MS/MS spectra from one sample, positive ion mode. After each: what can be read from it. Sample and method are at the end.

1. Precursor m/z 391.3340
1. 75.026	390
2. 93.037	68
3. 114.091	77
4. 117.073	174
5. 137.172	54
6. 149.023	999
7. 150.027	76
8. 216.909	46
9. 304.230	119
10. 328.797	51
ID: Unknown. Retention 11.1 min.

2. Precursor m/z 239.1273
1. 59.050	438 (C3H7O+ loss of C10H12O3)
2. 81.070	58 (C6H9+ loss of C7H10O4)
3. 89.060	68 (C4H9O2+ loss of C9H10O2)
4. 91.055	79 (C7H7+ loss of C6H12O4)
5. 97.032	36
6. 103.075	60 (C5H11O2+ loss of C8H8O2)
7. 105.034	999 (C7H5O+ loss of C6H14O3)
8. 119.086	52 (C9H11+ loss of C4H8O4)
9. 149.059	54 (C9H9O2+ loss of C4H10O2)
10. 163.075	881 (C10H11O2+ loss of C3H8O2)
11. 194.057	38
ID: Ion C13H19O4+, likely [M+H]+ of C13H18O4; structure open. Retention 9.9 min.
Structure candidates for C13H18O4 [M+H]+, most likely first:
  2-[2-(2-methoxyethoxy)ethoxy]-1-phenylethanone, COCCOCCOCC(=O)c1ccccc1 0.14
  1-(2-hydroxypropoxy)propan-2-yl benzoate, CC(O)COCC(C)OC(=O)c1ccccc1 0.09
  other 0.77

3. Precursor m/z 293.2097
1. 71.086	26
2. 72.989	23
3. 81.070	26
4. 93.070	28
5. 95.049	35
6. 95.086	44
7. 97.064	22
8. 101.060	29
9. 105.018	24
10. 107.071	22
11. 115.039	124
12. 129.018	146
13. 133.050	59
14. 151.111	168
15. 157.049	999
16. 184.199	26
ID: Unassigned. Retention 10.7 min.

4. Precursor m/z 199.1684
1. 55.055	58 (C4H7+ loss of C8H16O2)
2. 69.070	999 (C5H9+ loss of C7H14O2)
3. 72.045	53
4. 74.097	539
5. 100.076	78
6. 111.117	458 (C8H15+ loss of C4H8O2)
7. 117.959	49
8. 158.154	97
9. 173.980	46
ID: Ion C12H23O2+, likely [M+H]+ of C12H22O2; structure open. Retention 10.6 min.

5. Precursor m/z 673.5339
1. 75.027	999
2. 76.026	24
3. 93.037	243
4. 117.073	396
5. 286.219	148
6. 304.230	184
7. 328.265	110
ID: Not annotated. Retention 10.3 min.

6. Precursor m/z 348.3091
1. 57.071	247
2. 67.055	186
3. 69.070	151
4. 71.086	273 (C5H11+)
5. 75.027	71
6. 81.070	389 (C6H9+)
7. 83.086	270 (C6H11+)
8. 85.102	171 (C6H13+)
9. 95.086	596 (C7H11+)
10. 97.101	157 (C7H13+)
11. 109.101	346 (C8H13+)
12. 111.117	44 (C8H15+)
13. 123.117	174 (C9H15+)
14. 137.132	74 (C10H17+)
15. 239.236	102 (C16H31O+ loss of C3H11NO3)
16. 257.247	147 (C16H33O2+ loss of C3H9NO2)
17. 313.273	999 (C19H37O3+ loss of H2O + NH3)
18. 314.276	161
ID: Level 3: C19H38O4 | [M+NH4]+ | MG 16:0 or isomer. The spectrum gives chain length, not branching or attachment site. (monoacylglycerol). Retention 11.3 min.

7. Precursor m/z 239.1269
1. 59.050	432 (C3H7O+ loss of C10H12O3)
2. 87.119	43
3. 101.060	50 (C5H9O2+ loss of C8H10O2)
4. 103.075	202 (C5H11O2+ loss of C8H8O2)
5. 105.034	999 (C7H5O+ loss of C6H14O3)
6. 127.007	45
7. 162.939	51
8. 163.075	637 (C10H11O2+ loss of C3H8O2)
9. 182.025	53
ID: Ion C13H19O4+, likely [M+H]+ of C13H18O4; structure open. Retention 10.8 min.
Structure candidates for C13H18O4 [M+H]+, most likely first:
  2-[2-(2-methoxyethoxy)ethoxy]-1-phenylethanone, COCCOCCOCC(=O)c1ccccc1 0.14
  1-(2-hydroxypropoxy)propan-2-yl benzoate, CC(O)COCC(C)OC(=O)c1ccccc1 0.09
  other 0.77

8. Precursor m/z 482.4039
1. 57.070	178 (C4H9+)
2. 71.086	130 (C5H11+)
3. 72.913	30
4. 85.102	70 (C6H13+)
5. 89.060	999
6. 133.086	563
7. 134.089	32
8. 137.099	36
9. 137.112	31
10. 151.871	29
11. 177.112	43
12. 223.880	34
13. 239.147	35
14. 283.175	46 (C12H27O7+ loss of C13H29N)
ID: Ion C25H56NO7+, likely [M+NH4]+ of C25H52O7; structure open. Class: Organooxygen compounds. Retention 10.5 min.
Structure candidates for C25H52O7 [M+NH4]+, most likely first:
  CCCCCCCCCCCCCOCCOCCOCCOCCOCCOCCO 0.30
  CC(C)CCCCCCCCCCOCCOCCOCCOCCOCCOCCO 0.11
  other 0.59

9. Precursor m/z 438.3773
1. 53.920	36
2. 57.070	75 (C4H9+)
3. 60.078	36
4. 66.092	52
5. 69.904	40
6. 71.086	76 (C5H11+)
7. 71.917	38
8. 85.101	53 (C6H13+)
9. 89.060	999
10. 133.085	606
11. 141.074	41
12. 151.994	43
13. 177.112	53
14. 239.149	107 (C10H23O6+ loss of C13H29N)
15. 313.311	60 (C20H41O2+ loss of C3H11NO4)
16. 379.192	55
ID: Ion C23H52NO6+, likely [M+NH4]+ of C23H48O6; structure open. Class: Organooxygen compounds. Retention 10.6 min.
Structure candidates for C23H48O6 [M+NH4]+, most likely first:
  2-[2-[2-[2-(2-tridecoxyethoxy)ethoxy]ethoxy]ethoxy]ethanol, CCCCCCCCCCCCCOCCOCCOCCOCCOCCO 0.30
  other 0.70

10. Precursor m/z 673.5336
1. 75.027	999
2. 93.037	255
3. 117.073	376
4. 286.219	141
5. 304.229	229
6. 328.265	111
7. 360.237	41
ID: Unassigned. Retention 10.7 min.

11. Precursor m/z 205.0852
1. 57.070	93 (C4H9+ loss of C8H4O3)
2. 69.948	20
3. 81.070	47 (C6H9+ loss of C6H4O3)
4. 87.044	198 (C4H7O2+ loss of C8H6O)
5. 93.070	40 (C7H9+ loss of C5H4O3)
6. 95.086	165
7. 107.086	33
8. 109.101	209
9. 121.101	124 (C9H13+ loss of C3O3)
10. 123.117	43
11. 135.117	106
12. 149.023	999 (C8H5O3+ loss of C4H8)
13. 149.132	152
14. 150.026	27
ID: The ion is C12H13O3+. Retention 10.5 min.

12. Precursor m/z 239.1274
1. 57.070	36
2. 59.050	373 (C3H7O+ loss of C10H12O3)
3. 81.070	54 (C6H9+ loss of C7H10O4)
4. 89.060	64 (C4H9O2+ loss of C9H10O2)
5. 91.055	53 (C7H7+ loss of C6H12O4)
6. 103.076	229 (C5H11O2+ loss of C8H8O2)
7. 105.034	999 (C7H5O+ loss of C6H14O3)
8. 106.037	58
9. 109.101	74 (C8H13+ loss of C5H6O4)
10. 149.024	62
11. 163.075	762 (C10H11O2+ loss of C3H8O2)
ID: Ion C13H19O4+, likely [M+H]+ of C13H18O4; structure open. Retention 10.4 min.
Structure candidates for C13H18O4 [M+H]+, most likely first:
  2-[2-(2-methoxyethoxy)ethoxy]-1-phenylethanone, COCCOCCOCC(=O)c1ccccc1 0.14
  1-(2-hydroxypropoxy)propan-2-yl benzoate, CC(O)COCC(C)OC(=O)c1ccccc1 0.09
  other 0.77

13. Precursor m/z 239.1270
1. 59.050	360 (C3H7O+ loss of C10H12O3)
2. 89.060	69 (C4H9O2+ loss of C9H10O2)
3. 95.086	55 (C7H11+ loss of C6H8O4)
4. 103.076	213 (C5H11O2+ loss of C8H8O2)
5. 105.034	999 (C7H5O+ loss of C6H14O3)
6. 147.148	46
7. 154.886	54
8. 163.075	825 (C10H11O2+ loss of C3H8O2)
9. 164.079	48
ID: Ion C13H19O4+, likely [M+H]+ of C13H18O4; structure open. Retention 10.6 min.
Structure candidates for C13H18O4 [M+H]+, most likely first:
  2-[2-(2-methoxyethoxy)ethoxy]-1-phenylethanone, COCCOCCOCC(=O)c1ccccc1 0.14
  1-(2-hydroxypropoxy)propan-2-yl benzoate, CC(O)COCC(C)OC(=O)c1ccccc1 0.09
  other 0.77

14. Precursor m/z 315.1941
1. 67.055	67 (C5H7+)
2. 81.070	139 (C6H9+)
3. 91.054	273 (C7H7+)
4. 92.058	152
5. 95.086	171 (C7H11+)
6. 97.101	50 (C7H13+)
7. 107.086	65 (C8H11+)
8. 121.101	69 (C9H13+ loss of C11H14O3)
9. 133.101	56 (C10H13+ loss of C10H14O3)
10. 147.080	45 (C10H11O+ loss of C10H16O2)
11. 147.117	51 (C11H15+ loss of C9H12O3)
12. 149.023	127 (C8H5O3+ loss of C12H22)
13. 150.026	53
14. 187.111	999 (C13H15O+ loss of C7H12O2)
15. 227.143	129 (C16H19O+ loss of C4H8O2)
16. 255.210	53
17. 269.190	176 (C19H25O+ loss of CH2O2)
18. 315.194	424 (C20H27O3+ (precursor))
ID: The ion is C20H27O3+. Class: Prenol lipids. Retention 10.4 min.

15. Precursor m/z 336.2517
1. 95.086	113 (C7H11+)
2. 109.101	270 (C8H13+)
3. 123.117	278 (C9H15+)
4. 133.101	159 (C10H13+)
5. 135.116	93 (C10H15+)
6. 147.117	96 (C11H15+ loss of C9H19NO3)
7. 149.024	120 (C8H5O3+ loss of C12H29N)
8. 149.096	90 (C10H13O+ loss of C10H21NO2)
9. 159.117	136 (C12H15+ loss of C8H19NO3)
10. 173.132	123 (C13H17+ loss of C7H17NO3)
11. 193.121	120 (C12H17O2+ loss of C8H17NO)
12. 199.148	136
13. 213.164	108
14. 255.209	644 (C19H27+ loss of CH7NO3)
15. 273.220	707 (C19H29O+ loss of CH5NO2)
16. 283.208	93
17. 301.215	999 (C20H29O2+ loss of H2O + NH3)
18. 319.226	149 (C20H31O3+ loss of NH3)
ID: The ion is C20H34NO3+. Retention 10.0 min.

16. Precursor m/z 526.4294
1. 57.070	233 (C4H9+)
2. 71.086	94 (C5H11+)
3. 81.070	68 (C6H9+)
4. 85.102	94 (C6H13+)
5. 89.060	999
6. 95.086	75 (C7H11+)
7. 133.086	445
8. 171.101	58 (C9H15O3+)
9. 177.112	86
10. 186.868	44
11. 213.112	68 (C11H17O4+)
12. 227.127	53 (C12H19O4+)
13. 233.198	47
14. 245.136	63 (C12H21O5+)
15. 455.722	52
ID: Ion C27H60NO8+, likely [M+NH4]+ of C27H56O8; structure open. Class: Organooxygen compounds. Retention 10.3 min.
Structure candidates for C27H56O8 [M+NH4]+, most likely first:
  CCCCCCCCCCCCCOCCOCCOCCOCCOCCOCCOCCO 0.30
  CC(C)CCCCCCCCCCOCCOCCOCCOCCOCCOCCOCCO 0.06
  other 0.64

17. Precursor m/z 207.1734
1. 59.050	224 (C3H7O+ loss of C11H16)
2. 73.065	999 (C4H9O+ loss of C10H14)
3. 103.851	60
4. 107.086	71 (C8H11+ loss of C6H12O)
5. 109.102	51 (C8H13+ loss of C6H10O)
6. 141.144	64
7. 207.174	245 (C14H23O+ (precursor))
ID: The ion is C14H23O+. Retention 10.5 min.

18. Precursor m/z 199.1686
1. 55.055	47 (C4H7+ loss of C8H16O2)
2. 69.070	999 (C5H9+ loss of C7H14O2)
3. 72.045	30
4. 74.097	564
5. 83.086	51 (C6H11+ loss of C6H12O2)
6. 93.070	40 (C7H9+ loss of C5H14O2)
7. 96.961	42
8. 100.076	70
9. 101.861	30
10. 107.085	37
11. 109.027	31
12. 111.117	542 (C8H15+ loss of C4H8O2)
13. 117.960	50
14. 135.945	70
15. 158.154	59
16. 163.148	34
17. 169.815	31
18. 176.220	32
ID: Ion C12H23O2+, likely [M+H]+ of C12H22O2; structure open. Retention 10.2 min.

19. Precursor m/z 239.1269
1. 59.050	145 (C3H7O+ loss of C10H12O3)
2. 91.054	326 (C7H7+ loss of C6H12O4)
3. 103.076	121 (C5H11O2+ loss of C8H8O2)
4. 105.034	76 (C7H5O+ loss of C6H14O3)
5. 105.070	72 (C8H9+ loss of C5H10O4)
6. 111.044	284 (C6H7O2+ loss of C7H12O2)
7. 117.070	999 (C9H9+ loss of C4H10O4)
8. 121.102	67 (C9H13+ loss of C4H6O4)
9. 129.070	373 (C10H9+ loss of C3H10O4)
10. 135.080	74 (C9H11O+ loss of C4H8O3)
11. 137.059	114 (C8H9O2+ loss of C5H10O2)
12. 143.086	100 (C11H11+ loss of C2H8O4)
13. 163.148	67
14. 164.079	74
15. 181.101	130
16. 194.072	78
17. 209.096	128
18. 226.098	259
ID: Ion C13H19O4+, likely [M+H]+ of C13H18O4; structure open. Retention 10.0 min.

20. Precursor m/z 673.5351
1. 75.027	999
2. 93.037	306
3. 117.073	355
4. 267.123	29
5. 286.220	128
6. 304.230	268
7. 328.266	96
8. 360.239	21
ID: No confident match or formula. Retention 11.1 min.

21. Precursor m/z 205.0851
1. 57.070	102 (C4H9+ loss of C8H4O3)
2. 87.044	196 (C4H7O2+ loss of C8H6O)
3. 109.101	23
4. 121.101	37
5. 135.116	25
6. 136.895	20
7. 149.023	999 (C8H5O3+ loss of C4H8)
8. 149.132	45
9. 150.026	29
ID: The ion is C12H13O3+. Retention 10.3 min.

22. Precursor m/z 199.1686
1. 55.055	34
2. 67.055	33
3. 69.070	999 (C5H9+ loss of C7H14O2)
4. 70.074	28
5. 74.097	625
6. 81.071	30
7. 83.086	102 (C6H11+ loss of C6H12O2)
8. 96.962	33
9. 100.076	92
10. 107.086	33
11. 111.117	523 (C8H15+ loss of C4H8O2)
12. 112.120	31
13. 117.959	25
14. 125.885	22
15. 135.081	22
16. 135.117	24
17. 135.946	23
18. 158.154	94
ID: Ion C12H23O2+, likely [M+H]+ of C12H22O2; structure open. Retention 10.4 min.

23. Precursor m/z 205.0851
1. 57.070	123 (C4H9+ loss of C8H4O3)
2. 87.044	177 (C4H7O2+ loss of C8H6O)
3. 149.023	999 (C8H5O3+ loss of C4H8)
4. 150.026	38
5. 172.219	23
ID: The ion is C12H13O3+. Retention 10.7 min.

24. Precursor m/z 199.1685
1. 69.070	999 (C5H9+ loss of C7H14O2)
2. 74.097	966
3. 81.070	65 (C6H9+ loss of C6H14O2)
4. 95.086	93 (C7H11+ loss of C5H12O2)
5. 96.915	58
6. 96.961	76
7. 100.076	298
8. 111.117	537 (C8H15+ loss of C4H8O2)
9. 158.154	152
ID: Ion C12H23O2+, likely [M+H]+ of C12H22O2; structure open. Retention 10.9 min.

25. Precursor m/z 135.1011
1. 59.050	45 (C3H7O+ loss of C3H8O2)
2. 73.065	999 (C4H9O+ loss of C2H6O2)
3. 74.069	41
4. 89.060	217 (C4H9O2+ loss of C2H6O)
ID: The ion is C6H15O3+. Class: Organooxygen compounds. Retention 11.3 min.

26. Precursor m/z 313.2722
1. 55.055	94 (C4H7+)
2. 57.034	240 (C3H5O+)
3. 57.071	639 (C4H9+)
4. 67.055	264 (C5H7+)
5. 69.070	214 (C5H9+)
6. 71.086	500 (C5H11+)
7. 81.070	508 (C6H9+)
8. 83.086	364 (C6H11+)
9. 85.102	330 (C6H13+)
10. 89.060	119
11. 91.054	198 (C7H7+)
12. 95.086	755 (C7H11+)
13. 97.101	174 (C7H13+)
14. 103.076	102 (C5H11O2+)
15. 109.101	381 (C8H13+)
16. 123.117	123 (C9H15+ loss of C10H22O3)
17. 257.247	248 (C16H33O2+ loss of C3H4O)
18. 313.272	999 (C19H37O3+ (precursor))
ID: The ion is C19H37O3+. Class: Glycerolipids. Retention 11.3 min.

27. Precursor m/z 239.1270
1. 52.904	29
2. 59.050	492 (C3H7O+ loss of C10H12O3)
3. 72.919	50
4. 76.047	36
5. 81.070	52 (C6H9+ loss of C7H10O4)
6. 89.060	54 (C4H9O2+ loss of C9H10O2)
7. 91.054	35
8. 103.076	173 (C5H11O2+ loss of C8H8O2)
9. 105.034	999 (C7H5O+ loss of C6H14O3)
10. 145.186	42
11. 163.075	734 (C10H11O2+ loss of C3H8O2)
12. 212.143	43
ID: Ion C13H19O4+, likely [M+H]+ of C13H18O4; structure open. Retention 10.2 min.
Structure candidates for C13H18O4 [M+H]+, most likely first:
  2-[2-(2-methoxyethoxy)ethoxy]-1-phenylethanone, COCCOCCOCC(=O)c1ccccc1 0.14
  1-(2-hydroxypropoxy)propan-2-yl benzoate, CC(O)COCC(C)OC(=O)c1ccccc1 0.09
  other 0.77

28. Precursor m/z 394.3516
1. 57.070	120 (C4H9+)
2. 67.035	40
3. 71.086	105 (C5H11+)
4. 85.101	70 (C6H13+)
5. 89.060	999
6. 133.086	519
7. 151.097	63 (C6H15O4+)
8. 195.122	461 (C8H19O5+ loss of C13H29N)
9. 293.288	60
10. 382.412	54
ID: Ion C21H48NO5+, likely [M+NH4]+ of C21H44O5; structure open. Class: Organooxygen compounds. Retention 10.6 min.
Structure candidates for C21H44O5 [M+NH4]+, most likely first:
  2-[2-[2-(2-tridecoxyethoxy)ethoxy]ethoxy]ethanol, CCCCCCCCCCCCCOCCOCCOCCOCCO 0.30
  2-[2-[2-[2-(11-methyldodecoxy)ethoxy]ethoxy]ethoxy]ethanol, CC(C)CCCCCCCCCCOCCOCCOCCOCCO 0.05
  other 0.65

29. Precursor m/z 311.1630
1. 72.916	20
2. 81.070	22
3. 195.117	31
4. 222.104	87
5. 223.111	420 (C16H15O+ loss of C4H8O2)
6. 224.118	31
7. 225.126	131 (C16H17O+ loss of C4H6O2)
8. 247.169	62
9. 250.135	20
10. 265.158	999 (C19H21O+ loss of CH2O2)
11. 266.161	106
12. 267.174	167 (C19H23O+ loss of CO2)
13. 283.168	843 (C19H23O2+ loss of CO)
14. 284.172	92
15. 311.163	65 (C20H23O3+ (precursor))
ID: The ion is C20H23O3+. Retention 9.9 min.

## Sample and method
Listed for the study as a whole: Bacteria, Fungi
Acquired on: Q Exactive Plus
Run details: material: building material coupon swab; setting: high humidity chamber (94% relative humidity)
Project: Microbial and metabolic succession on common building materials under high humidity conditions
